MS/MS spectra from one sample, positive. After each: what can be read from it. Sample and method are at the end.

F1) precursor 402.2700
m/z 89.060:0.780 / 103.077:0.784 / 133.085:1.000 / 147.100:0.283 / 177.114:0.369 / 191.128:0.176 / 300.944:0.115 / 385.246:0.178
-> Ion formula C17H40NO9+; adduct and structure open. Likely class: Organooxygen compounds. Confidence 1.00. Observed at 199 s.

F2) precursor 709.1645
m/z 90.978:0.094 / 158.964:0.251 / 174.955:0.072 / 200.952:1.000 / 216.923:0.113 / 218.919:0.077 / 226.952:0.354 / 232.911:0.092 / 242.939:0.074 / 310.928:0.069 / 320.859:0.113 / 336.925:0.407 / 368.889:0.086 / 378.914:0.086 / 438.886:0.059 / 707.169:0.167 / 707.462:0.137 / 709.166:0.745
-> Formula only (level 4): C30H36BrFN8O4, [M+K]+. Observed at 598 s.

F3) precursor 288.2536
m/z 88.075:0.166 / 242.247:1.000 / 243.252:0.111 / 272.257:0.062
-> Likely formula C16H33NO3 ([M+H]+, ion C16H34NO3+). Likely class: Carboxylic acids and derivatives. Confidence 0.97. Observed at 320 s.
Possible structures for C16H33NO3 [M+H]+ (probability): 0.12 2-[dodecyl(2-hydroxyethyl)amino]acetic acid, CCCCCCCCCCCCN(CCO)CC(=O)O | 0.88 not listed

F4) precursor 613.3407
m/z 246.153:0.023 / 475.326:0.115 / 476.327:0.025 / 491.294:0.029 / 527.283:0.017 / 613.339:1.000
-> C26H54O14, seen as [M+Na]+; assigned to HO-PEG13-OH, OCCOCCOCCOCCOCCOCCOCCOCCOCCOCCOCCOCCOCCO. Likely class: Organooxygen compounds. Another ion of the same compound would help confirm this. Confidence 0.90. Observed at 214 s.

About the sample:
Source given for the study: Marine Sediment
Instrument: impact
Study design: Marine reef sediment samples were extracted with methanol and profiled by untargeted LC-MS/MS for a molecular networking survey. No experimental treatment groups are defined; samples are environmental sediments with solvent blanks and standard mixes.
Extract: 50% methanol
Method: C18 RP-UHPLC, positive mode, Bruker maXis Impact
Material: marine reef sediment
Data set: SEED Sediment Samples Dec 2018
MassIVE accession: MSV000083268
